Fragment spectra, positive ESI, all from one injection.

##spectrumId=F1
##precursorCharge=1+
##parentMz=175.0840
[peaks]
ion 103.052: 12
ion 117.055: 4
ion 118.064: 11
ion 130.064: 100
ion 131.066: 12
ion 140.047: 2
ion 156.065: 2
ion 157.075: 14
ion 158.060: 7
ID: Likely formula C10H10N2O ([M+H]+, ion C10H11N2O+). Estimated probability 0.98. Retention 1.8 min.
Possible structures for C10H10N2O [M+H]+ (probability): 2-amino-1-(1H-indol-3-yl)ethanone, NCC(=O)c1c[nH]c2ccccc12 (17%); something else (83%)
Peak formulas, by exact mass: 103.052 C8H7+ (loss of C2H4N2O); 118.064 C8H8N+ (loss of C2H3NO); 130.064 C9H8N+ (loss of CH3NO); 157.075 C10H9N2+ (loss of H2O); 158.060 C10H8NO+ (loss of NH3)

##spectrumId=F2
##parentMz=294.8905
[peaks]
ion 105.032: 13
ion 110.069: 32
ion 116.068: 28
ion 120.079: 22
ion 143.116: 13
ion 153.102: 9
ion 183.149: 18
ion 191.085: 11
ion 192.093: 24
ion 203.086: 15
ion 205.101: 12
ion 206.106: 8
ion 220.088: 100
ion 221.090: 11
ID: Not annotated. Retention 4.3 min.

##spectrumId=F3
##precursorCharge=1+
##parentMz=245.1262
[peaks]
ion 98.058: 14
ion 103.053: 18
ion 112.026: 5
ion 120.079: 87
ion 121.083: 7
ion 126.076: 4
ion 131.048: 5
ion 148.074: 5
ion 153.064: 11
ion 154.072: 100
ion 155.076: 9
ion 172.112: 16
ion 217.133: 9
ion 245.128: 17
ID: Ion formula C14H17N2O2+; adduct and structure open. Class: Carboxylic acids and derivatives. Estimated probability 1.00. Retention 4.4 min.
Peak formulas, by exact mass: 98.058 C5H8NO+; 103.053 C8H7+; 120.079 C8H10N+; 131.048 C9H7O+; 148.074 C9H10NO+ (loss of C5H7NO); 153.064 C7H9N2O2+ (loss of C7H8); 172.112 C12H14N+ (loss of C2H3NO2); 217.133 C13H17N2O+ (loss of CO); 245.128 C14H17N2O2+ (precursor)

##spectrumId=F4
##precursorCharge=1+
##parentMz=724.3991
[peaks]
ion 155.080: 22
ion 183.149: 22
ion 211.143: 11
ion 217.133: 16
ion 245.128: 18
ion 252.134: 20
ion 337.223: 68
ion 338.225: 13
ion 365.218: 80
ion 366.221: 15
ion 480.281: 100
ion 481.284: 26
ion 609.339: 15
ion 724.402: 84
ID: Likely formula C37H53N7O8 ([M+H]+, ion C37H54N7O8+). Class: Polypeptides. Estimated probability 0.99. Retention 5.4 min.
Possible structures for C37H53N7O8 [M+H]+ (probability): CCC(C)C(NC(=O)C1CCCN1C(=O)CNC(=O)C1CCCN1C(=O)C(Cc1ccccc1)NC(=O)C1CCCN1)C(=O)N1CCCC1C(=O)O (in silico) (15%); CC(C)CC(NC(=O)C1CCCN1C(=O)CNC(=O)C1CCCN1C(=O)C(Cc1ccccc1)NC(=O)C1CCCN1)C(=O)N1CCCC1C(=O)O (in silico) (3%); something else (82%)
Peak formulas, by exact mass: 155.080 C7H11N2O2+; 183.149 C10H19N2O+; 211.143 C11H19N2O2+; 217.133 C13H17N2O+; 724.402 C37H54N7O8+ (precursor)

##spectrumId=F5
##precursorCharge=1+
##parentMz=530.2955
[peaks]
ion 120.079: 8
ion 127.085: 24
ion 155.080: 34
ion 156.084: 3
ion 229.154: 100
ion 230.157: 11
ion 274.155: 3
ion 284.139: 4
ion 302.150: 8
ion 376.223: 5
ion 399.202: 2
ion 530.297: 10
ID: Likely formula C27H39N5O6 ([M+H]+, ion C27H40N5O6+). Class: Polypeptides. Estimated probability 0.99. Retention 5.5 min.
Possible structures for C27H39N5O6 [M+H]+ (probability): CCC(C)C(NC(=O)C1CCCN1C(=O)C(Cc1ccccc1)NC(=O)C1CCCN1C(=O)CN)C(=O)O (49%); CC(C)CC(NC(=O)C1CCCN1C(=O)C(Cc1ccccc1)NC(=O)C1CCCN1C(=O)CN)C(=O)O (21%); something else (30%)
Peak formulas, by exact mass: 120.079 C8H10N+; 127.085 C6H11N2O+; 155.080 C7H11N2O2+; 302.150 C16H20N3O3+; 530.297 C27H40N5O6+ (precursor)

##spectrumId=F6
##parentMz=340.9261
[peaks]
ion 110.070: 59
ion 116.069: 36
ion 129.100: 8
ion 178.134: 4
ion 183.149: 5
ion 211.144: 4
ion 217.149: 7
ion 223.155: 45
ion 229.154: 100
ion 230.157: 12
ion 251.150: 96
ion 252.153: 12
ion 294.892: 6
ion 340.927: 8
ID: Unknown. Retention 5.5 min.

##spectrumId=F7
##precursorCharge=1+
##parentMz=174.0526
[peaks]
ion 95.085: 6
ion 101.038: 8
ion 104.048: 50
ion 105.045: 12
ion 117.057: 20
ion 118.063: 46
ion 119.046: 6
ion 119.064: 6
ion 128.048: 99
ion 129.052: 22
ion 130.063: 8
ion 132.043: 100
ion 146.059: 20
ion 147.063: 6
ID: Ion formula C10H8NO2+; adduct and structure open. Class: Indoles and derivatives. Estimated probability 1.00. Retention 6.8 min.
Possible structures for C10H9NO3 [M+H-H2O]+ (probability): (2-oxo-2,3-dihydro-1H-indol-3-yl)acetic acid, O=C(O)CC1C(O)=Nc2ccccc21 (30%); something else (70%)
Peak formulas, by exact mass: 101.038 C8H5+ (loss of C2H3NO2); 104.048 C7H6N+ (loss of C3H2O2); 118.063 C8H8N+ (loss of C2O2); 128.048 C9H6N+ (loss of CH2O2); 130.063 C9H8N+ (loss of CO2); 132.043 C8H6NO+ (loss of C2H2O); 146.059 C9H8NO+ (loss of CO)

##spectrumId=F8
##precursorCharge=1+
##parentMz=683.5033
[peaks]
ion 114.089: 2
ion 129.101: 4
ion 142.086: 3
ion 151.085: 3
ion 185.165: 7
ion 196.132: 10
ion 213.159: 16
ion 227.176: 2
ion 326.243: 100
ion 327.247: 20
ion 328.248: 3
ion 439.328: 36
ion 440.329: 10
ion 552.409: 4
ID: Likely formula C35H66N6O7 ([M+H]+, ion C35H67N6O7+). Class: Carboxylic acids and derivatives. Estimated probability 0.99. Retention 7.2 min.
Possible structures for C35H66N6O7 [M+H]+ (probability): CNC(C(=O)NC(C(=O)N(C)C(C(=O)N(C)C(C(=O)N(C)C(C(=O)N(C)C(C(=O)O)C(C)C)C(C)C)C(C)C)C(C)C)C(C)C)C(C)C (in silico) (19%); something else (81%)
Peak formulas, by exact mass: 185.165 C10H21N2O+; 196.132 C11H18NO2+; 213.159 C11H21N2O2+; 439.328 C23H43N4O4+

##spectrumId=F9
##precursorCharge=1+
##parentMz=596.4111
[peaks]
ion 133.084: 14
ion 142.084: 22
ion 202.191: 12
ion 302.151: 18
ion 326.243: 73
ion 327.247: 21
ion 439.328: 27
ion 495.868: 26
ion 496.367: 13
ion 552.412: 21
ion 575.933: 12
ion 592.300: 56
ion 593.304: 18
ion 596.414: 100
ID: Likely formula C32H55N5O4 ([M+Na]+, ion C32H55N5NaO4+). Class: Carboxylic acids and derivatives. This ion alone may not settle the call. Estimated probability 0.91. Retention 7.7 min.
Peak formulas, by exact mass: 202.191 C10H24N3O+; 496.367 C30H51NNaO3+; 596.414 C32H55N5NaO4+ (precursor)

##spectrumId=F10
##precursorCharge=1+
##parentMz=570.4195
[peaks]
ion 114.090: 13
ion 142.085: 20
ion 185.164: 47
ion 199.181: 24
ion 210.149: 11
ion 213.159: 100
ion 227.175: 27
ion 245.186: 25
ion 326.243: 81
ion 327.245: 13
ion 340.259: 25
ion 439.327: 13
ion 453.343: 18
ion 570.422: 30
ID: Likely formula C29H55N5O6 ([M+H]+, ion C29H56N5O6+). Class: Carboxylic acids and derivatives. Estimated probability 0.99. Retention 7.8 min.
Peak formulas, by exact mass: 114.090 C6H12NO+; 142.085 C7H12NO2+; 185.164 C10H21N2O+; 199.181 C11H23N2O+; 210.149 C12H20NO2+; 213.159 C11H21N2O2+; 227.175 C12H23N2O2+; 326.243 C17H32N3O3+; 340.259 C18H34N3O3+; 570.422 C29H56N5O6+ (precursor)

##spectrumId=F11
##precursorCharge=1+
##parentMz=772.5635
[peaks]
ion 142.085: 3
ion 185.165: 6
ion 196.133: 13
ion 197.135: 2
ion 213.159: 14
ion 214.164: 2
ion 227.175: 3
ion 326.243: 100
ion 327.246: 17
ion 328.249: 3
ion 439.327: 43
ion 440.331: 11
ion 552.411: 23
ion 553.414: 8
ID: Likely formula C42H73N7O6 ([M+H]+, ion C42H74N7O6+). Class: Carboxylic acids and derivatives. Estimated probability 0.95. Retention 8.1 min.
Possible structures for C42H73N7O6 [M+H]+ (probability): Rhabdopeptide O, CNC(C(=O)NC(C(=O)N(C)C(C(=O)N(C)C(C(=O)NC(C(=O)N(C)C(C(=O)NCCc1ccccc1)C(C)C)C(C)C)C(C)C)C(C)C)C(C)C)C(C)C (12%); CNC(C(=O)NC(C(=O)N(C)C(C(=O)N(C)C(C(=O)N(C)C(C(=O)NC(C(=O)NCCc1ccccc1)C(C)C)C(C)C)C(C)C)C(C)C)C(C)C)C(C)C (in silico) (6%); something else (82%)
Peak formulas, by exact mass: 185.165 C10H21N2O+; 196.133 C11H18NO2+; 213.159 C11H21N2O2+

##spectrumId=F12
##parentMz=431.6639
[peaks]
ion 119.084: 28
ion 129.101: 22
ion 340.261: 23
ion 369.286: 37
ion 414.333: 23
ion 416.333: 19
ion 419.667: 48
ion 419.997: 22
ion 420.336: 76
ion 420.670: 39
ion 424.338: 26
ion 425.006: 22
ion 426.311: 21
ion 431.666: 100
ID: No annotation. Retention 9.0 min.

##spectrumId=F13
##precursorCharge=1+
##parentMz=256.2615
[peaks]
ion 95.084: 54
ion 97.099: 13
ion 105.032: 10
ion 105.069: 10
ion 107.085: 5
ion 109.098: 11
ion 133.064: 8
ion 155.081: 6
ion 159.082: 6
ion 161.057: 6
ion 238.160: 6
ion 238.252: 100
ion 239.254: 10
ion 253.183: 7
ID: Likely formula C16H33NO ([M+H]+, ion C16H34NO+). Estimated probability 0.75. Retention 9.1 min.
Peak formulas, by exact mass: 95.084 C7H11+; 97.099 C7H13+; 107.085 C8H11+; 109.098 C8H13+; 238.252 C16H32N+ (loss of H2O)

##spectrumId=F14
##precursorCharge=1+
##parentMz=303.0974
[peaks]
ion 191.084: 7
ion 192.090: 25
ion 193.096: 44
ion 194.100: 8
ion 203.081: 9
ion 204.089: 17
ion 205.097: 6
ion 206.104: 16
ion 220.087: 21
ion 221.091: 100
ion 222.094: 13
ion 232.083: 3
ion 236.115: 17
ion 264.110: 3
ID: Ion formula C18H16NaO3+; adduct and structure open. This ion alone may not settle the call. Estimated probability 0.96. Retention 9.4 min.
Peak formulas, by exact mass: 191.084 C15H11+; 221.091 C14H14NaO+ (loss of C4H2O2)

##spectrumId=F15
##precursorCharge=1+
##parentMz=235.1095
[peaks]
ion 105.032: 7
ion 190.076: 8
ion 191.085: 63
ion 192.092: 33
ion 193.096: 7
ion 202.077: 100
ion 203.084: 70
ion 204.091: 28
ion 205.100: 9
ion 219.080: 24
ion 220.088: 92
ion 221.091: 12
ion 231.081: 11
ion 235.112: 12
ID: Ion formula C17H15O+; adduct and structure open. Estimated probability 1.00. Retention 9.4 min.
Peak formulas, by exact mass: 105.032 C7H5O+; 191.085 C15H11+ (loss of C2H4O); 203.084 C16H11+ (loss of CH4O); 205.100 C16H13+ (loss of CH2O); 219.080 C16H11O+ (loss of CH4); 235.112 C17H15O+ (precursor)

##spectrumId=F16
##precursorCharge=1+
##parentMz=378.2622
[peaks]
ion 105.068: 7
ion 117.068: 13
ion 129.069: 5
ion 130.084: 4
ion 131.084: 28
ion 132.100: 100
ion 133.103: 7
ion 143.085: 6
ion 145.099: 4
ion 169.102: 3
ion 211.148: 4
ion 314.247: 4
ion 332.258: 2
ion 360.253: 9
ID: Ion formula C22H36NO4+; adduct and structure open. Class: Carboxylic acids and derivatives. Estimated probability 1.00. Retention 9.5 min.
Peak formulas, by exact mass: 105.068 C8H9+; 117.068 C9H9+; 129.069 C10H9+; 130.084 C6H12NO2+; 131.084 C10H11+; 132.100 C6H14NO2+; 143.085 C11H11+; 145.099 C11H13+; 314.247 C21H32NO+ (loss of CH2O2 + H2O); 360.253 C22H34NO3+ (loss of H2O)

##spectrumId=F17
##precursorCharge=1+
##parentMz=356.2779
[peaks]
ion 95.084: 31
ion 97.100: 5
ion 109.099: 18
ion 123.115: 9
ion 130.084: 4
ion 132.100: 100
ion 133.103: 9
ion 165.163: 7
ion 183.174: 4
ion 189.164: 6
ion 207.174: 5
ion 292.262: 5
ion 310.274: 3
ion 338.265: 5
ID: Likely formula C20H37NO4 ([M+H]+, ion C20H38NO4+). Class: Carboxylic acids and derivatives. Estimated probability 0.96. Retention 10.0 min.
Peak formulas, by exact mass: 95.084 C7H11+; 97.100 C7H13+; 109.099 C8H13+; 123.115 C9H15+; 132.100 C6H14NO2+; 165.163 C12H21+; 183.174 C12H23O+; 189.164 C14H21+; 207.174 C14H23O+; 292.262 C19H34NO+ (loss of CH2O2 + H2O); 338.265 C20H36NO3+ (loss of H2O)

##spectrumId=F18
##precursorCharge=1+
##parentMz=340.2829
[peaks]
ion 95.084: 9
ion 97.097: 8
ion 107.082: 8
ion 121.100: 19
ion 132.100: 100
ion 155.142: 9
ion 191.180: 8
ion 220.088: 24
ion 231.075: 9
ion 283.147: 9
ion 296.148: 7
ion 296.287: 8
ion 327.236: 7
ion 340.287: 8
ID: Ion formula C20H38NO3+; adduct and structure open. Estimated probability 0.92. Retention 10.7 min.
Peak formulas, by exact mass: 95.084 C7H11+; 121.100 C9H13+; 132.100 C6H14NO2+; 155.142 C10H19O+

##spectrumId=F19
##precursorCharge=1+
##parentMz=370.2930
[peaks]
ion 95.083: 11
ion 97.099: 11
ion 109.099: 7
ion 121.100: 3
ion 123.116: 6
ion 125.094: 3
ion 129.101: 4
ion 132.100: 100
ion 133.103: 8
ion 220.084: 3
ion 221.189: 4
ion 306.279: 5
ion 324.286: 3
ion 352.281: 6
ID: Tentative composition C21H40NO4+. Class: Carboxylic acids and derivatives. Estimated probability 0.80. Retention 10.8 min.
Peak formulas, by exact mass: 95.083 C7H11+; 97.099 C7H13+; 109.099 C8H13+; 123.116 C9H15+; 132.100 C6H14NO2+; 306.279 C20H36NO+ (loss of CH2O2 + H2O); 352.281 C21H38NO3+ (loss of H2O)

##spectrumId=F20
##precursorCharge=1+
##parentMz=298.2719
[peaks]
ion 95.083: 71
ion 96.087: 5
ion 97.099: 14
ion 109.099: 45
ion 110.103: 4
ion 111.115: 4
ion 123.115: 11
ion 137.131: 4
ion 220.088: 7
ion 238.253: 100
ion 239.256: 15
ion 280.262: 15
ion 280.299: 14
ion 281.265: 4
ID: Likely formula C18H35NO2 ([M+H]+, ion C18H36NO2+). Estimated probability 0.73. Retention 10.8 min.
Possible structures for C18H35NO2 [M+H]+ (probability): CC(=O)NCCCCCCCC=CCCCCCCCO (in silico) (12%); C=CCCCCCCCCCCCC(O)C(C)NC(C)=O (in silico) (3%); something else (85%)
Peak formulas, by exact mass: 95.083 C7H11+; 97.099 C7H13+; 109.099 C8H13+; 123.115 C9H15+; 137.131 C10H17+; 238.253 C16H32N+ (loss of C2H4O2); 280.262 C18H34NO+ (loss of H2O)

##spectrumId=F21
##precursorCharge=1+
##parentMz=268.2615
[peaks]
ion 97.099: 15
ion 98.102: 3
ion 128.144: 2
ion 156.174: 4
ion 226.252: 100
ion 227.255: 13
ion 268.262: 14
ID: Ion formula C17H34NO+; adduct and structure open. Estimated probability 0.98. Retention 10.9 min.
Possible structures for C17H33NO [M+H]+ (probability): CCCCC=CCCCCCCCCCNC(C)=O (in silico) (10%); something else (90%)
Peak formulas, by exact mass: 97.099 C7H13+; 226.252 C15H32N+ (loss of C2H2O); 268.262 C17H34NO+ (precursor)

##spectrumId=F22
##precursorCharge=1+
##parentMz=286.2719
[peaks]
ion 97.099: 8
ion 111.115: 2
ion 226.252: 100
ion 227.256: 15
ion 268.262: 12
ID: Likely formula C17H35NO2 ([M+H]+, ion C17H36NO2+). Estimated probability 0.99. Retention 11.0 min.
Peak formulas, by exact mass: 97.099 C7H13+; 226.252 C15H32N+ (loss of C2H4O2); 268.262 C17H34NO+ (loss of H2O)

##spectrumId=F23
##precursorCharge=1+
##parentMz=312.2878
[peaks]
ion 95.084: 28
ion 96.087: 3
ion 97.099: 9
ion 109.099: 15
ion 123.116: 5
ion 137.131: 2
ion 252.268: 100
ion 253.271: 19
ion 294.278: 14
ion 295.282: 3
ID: Tentative composition C19H38NO2+. Estimated probability 0.74. Retention 11.3 min.
Peak formulas, by exact mass: 95.084 C7H11+; 97.099 C7H13+; 109.099 C8H13+; 123.116 C9H15+; 252.268 C17H34N+ (loss of C2H4O2); 294.278 C19H36NO+ (loss of H2O)

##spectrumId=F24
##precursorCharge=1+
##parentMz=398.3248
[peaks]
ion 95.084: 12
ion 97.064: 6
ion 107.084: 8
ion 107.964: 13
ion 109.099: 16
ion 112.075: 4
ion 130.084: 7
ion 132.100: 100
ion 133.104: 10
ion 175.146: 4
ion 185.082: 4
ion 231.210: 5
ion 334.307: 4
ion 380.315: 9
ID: Ion formula C23H44NO4+; adduct and structure open. Class: Carboxylic acids and derivatives. Estimated probability 0.94. Retention 11.5 min.
Peak formulas, by exact mass: 95.084 C7H11+; 97.064 C6H9O+; 107.084 C8H11+; 109.099 C8H13+; 130.084 C6H12NO2+; 132.100 C6H14NO2+; 380.315 C23H42NO3+ (loss of H2O)

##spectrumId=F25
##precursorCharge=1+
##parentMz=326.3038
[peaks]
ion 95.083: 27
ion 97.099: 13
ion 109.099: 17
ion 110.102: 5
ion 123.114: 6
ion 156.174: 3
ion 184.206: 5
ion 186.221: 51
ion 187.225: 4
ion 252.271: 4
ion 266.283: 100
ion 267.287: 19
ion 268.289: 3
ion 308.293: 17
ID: Tentative composition C20H40NO2+. Estimated probability 0.79. Retention 11.7 min.
Peak formulas, by exact mass: 95.083 C7H11+; 97.099 C7H13+; 109.099 C8H13+; 123.114 C9H15+; 184.206 C12H26N+; 186.221 C12H28N+; 266.283 C18H36N+ (loss of C2H4O2); 308.293 C20H38NO+ (loss of H2O)

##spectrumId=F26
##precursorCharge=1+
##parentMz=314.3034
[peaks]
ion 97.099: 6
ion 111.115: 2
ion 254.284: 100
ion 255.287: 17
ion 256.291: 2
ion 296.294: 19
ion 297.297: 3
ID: Likely formula C19H39NO2 ([M+H]+, ion C19H40NO2+). Class: Carboxylic acids and derivatives. Estimated probability 0.99. Retention 12.2 min.
Possible structures for C19H39NO2 [M+H]+ (probability): CCCCCCCCCCCCCCC(O)C(C)NC(C)=O (in silico) (10%); something else (90%)
Peak formulas, by exact mass: 97.099 C7H13+; 254.284 C17H36N+ (loss of C2H4O2); 296.294 C19H38NO+ (loss of H2O)

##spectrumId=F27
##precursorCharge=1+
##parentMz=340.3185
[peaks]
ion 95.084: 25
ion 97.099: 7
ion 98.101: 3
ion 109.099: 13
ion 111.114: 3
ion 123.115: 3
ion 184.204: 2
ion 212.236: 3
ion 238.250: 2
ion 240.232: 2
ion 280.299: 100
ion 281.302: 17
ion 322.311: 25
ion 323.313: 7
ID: Likely formula C21H41NO2 ([M+H]+, ion C21H42NO2+). Estimated probability 0.95. Retention 12.3 min.
Peak formulas, by exact mass: 95.084 C7H11+; 97.099 C7H13+; 109.099 C8H13+; 280.299 C19H38N+ (loss of C2H4O2); 322.311 C21H40NO+ (loss of H2O)

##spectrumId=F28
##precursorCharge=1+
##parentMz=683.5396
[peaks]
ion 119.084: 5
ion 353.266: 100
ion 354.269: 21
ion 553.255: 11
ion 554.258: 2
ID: Ion formula C38H76NaO8+; adduct and structure open. Estimated probability 0.99. Retention 12.5 min.
Peak formulas, by exact mass: 119.084 C9H11+

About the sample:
Sample origin: Xenorhabdus
Acquired on: impact
Preparation in this study: Bacterial culture extracts analysed by UPLC-HRMS on a Bruker impact QTOF instrument.
Study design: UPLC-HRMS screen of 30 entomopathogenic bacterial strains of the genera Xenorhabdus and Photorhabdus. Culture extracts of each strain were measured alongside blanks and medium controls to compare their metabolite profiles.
Dataset: Xenorhabdus Photorhabdus GoetheUni
